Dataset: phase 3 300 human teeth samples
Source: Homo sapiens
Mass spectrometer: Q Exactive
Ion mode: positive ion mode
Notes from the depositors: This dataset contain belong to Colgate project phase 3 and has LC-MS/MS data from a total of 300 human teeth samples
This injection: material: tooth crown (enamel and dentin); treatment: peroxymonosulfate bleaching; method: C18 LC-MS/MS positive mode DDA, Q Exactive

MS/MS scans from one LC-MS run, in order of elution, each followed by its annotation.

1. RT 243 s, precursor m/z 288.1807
- tall [>50%]: 179.107 [C11H15O2+] 97.065 [C6H9O+]
- medium [15-50%]: 270.149 123.081 115.076 [C6H11O2+] 113.060 [C6H9O2+] 111.081 [C7H11O+] 99.044 [C5H7O2+] 95.086 [C7H11+] 85.029 [C4H5O2+] 57.034 [C3H5O+]
- short [<15%]: 193.122 [C12H17O2+ (C2H9NO3 lost)] 180.110 139.076 [C8H11O2+] 135.081 [C9H11O+] 121.101 [C9H13+] 121.029 [C7H5O2+] 109.102 [C8H13+]
Call: Likely formula C14H22O5 ([M+NH4]+, ion C14H26NO5+).

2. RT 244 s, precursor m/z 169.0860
- tall [>50%]: 109.065 [C7H9O+ (C2H4O2 lost)] 85.029 [C4H5O2+ (C5H8O lost)]
- medium [15-50%]: 169.086 [C9H13O3+ (precursor)] 127.076 [C7H11O2+ (C2H2O lost)] 123.081 111.044 [C6H7O2+ (C3H6O lost)] 81.070 [C6H9+ (C3H4O3 lost)]
- short [<15%]: 151.076 [C9H11O2+ (H2O lost)] 146.030 141.091 [C8H13O2+ (CO lost)] 128.020 123.117 107.086 [C8H11+ (CH2O3 lost)] 99.080 [C6H11O+ (C3H2O2 lost)] 95.085 [C7H11+ (C2H2O3 lost)] 89.060 [C4H9O2+ (C5H4O lost)] 79.054 [C6H7+ (C3H6O3 lost)] 69.034 [C4H5O+]
Call: The ion is C9H13O3+.

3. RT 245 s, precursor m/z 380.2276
- tall [>50%]: 113.060 [C6H9O2+] 99.044 [C5H7O2+] 97.065 [C6H9O+]
- medium [15-50%]: 123.081 115.076 [C6H11O2+] 111.080 [C7H11O+] 101.060 [C5H9O2+] 95.086 [C7H11+] 59.050 [C3H7O+] 57.034 [C3H5O+] 55.055 [C4H7+]
- short [<15%]: 137.097 [C9H13O+] 121.102 [C9H13+] 99.081 [C6H11O+] 95.049 [C6H7O+] 79.055 [C6H7+] 73.065 [C4H9O+] 69.070 [C5H9+]
Call: Likely formula C17H30O8 ([M+NH4]+, ion C17H34NO8+).

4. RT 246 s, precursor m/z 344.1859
- tall [>50%]: 344.186 [C20H26NO4+ (precursor)] 316.191 [C19H26NO3+ (CO lost)]
- short [<15%]: 326.174 317.195 302.137 301.165 301.132 [C17H19NO4+•] 284.129 239.106 203.195 176.158 170.956 163.076 [C10H11O2+] 113.061 105.033 65.001
Call: The ion is C20H26NO4+.

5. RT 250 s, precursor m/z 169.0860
- tall [>50%]: 123.081 109.065 [C7H9O+ (C2H4O2 lost)]
- medium [15-50%]: 169.086 [C9H13O3+ (precursor)] 127.076 [C7H11O2+ (C2H2O lost)] 111.044 [C6H7O2+ (C3H6O lost)] 81.070 [C6H9+ (C3H4O3 lost)]
- short [<15%]: 151.075 [C9H11O2+ (H2O lost)] 146.030 128.020 123.117 118.035 111.080 [C7H11O+ (C2H2O2 lost)] 109.101 99.080 [C6H11O+ (C3H2O2 lost)] 95.086 [C7H11+ (C2H2O3 lost)] 85.029 [C4H5O2+ (C5H8O lost)] 79.054 [C6H7+ (C3H6O3 lost)] 69.034 [C4H5O+]
Call: The ion is C9H13O3+.

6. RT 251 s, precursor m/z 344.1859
- tall [>50%]: 344.186 [C20H26NO4+ (precursor)] 316.191 [C19H26NO3+ (CO lost)]
- medium [15-50%]: 317.194
- short [<15%]: 316.153 301.168 274.144 163.076 123.080 113.060 [C6H9O2+] 111.080 [C7H11O+] 109.065 [C7H9O+] 107.967 106.037 105.034 99.044 97.065 [C6H9O+] 95.086 74.097
Call: The ion is C20H26NO4+.

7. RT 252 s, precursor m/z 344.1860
- tall [>50%]: 344.186 [C20H26NO4+ (precursor)] 316.191 [C19H26NO3+ (CO lost)]
- medium [15-50%]: 163.075 [C10H11O2+]
- short [<15%]: 317.194 296.097 205.044 167.152 164.078 123.080 105.033 [C7H5O+]
Call: The ion is C20H26NO4+.

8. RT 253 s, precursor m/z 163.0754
- tall [>50%]: 105.034 [C7H5O+ (C3H6O lost)]
- medium [15-50%]: 163.076 [C10H11O2+ (precursor)] 116.071
- short [<15%]: 145.102
Call: The ion is C10H11O2+.
Chance of each structure for C10H10O2 [M+H]+: Benzoylacetone, CC(=O)CC(=O)c1ccccc1: 18% | Allyl benzoate, C=CCOC(=O)c1ccccc1: 8% | not listed: 74%
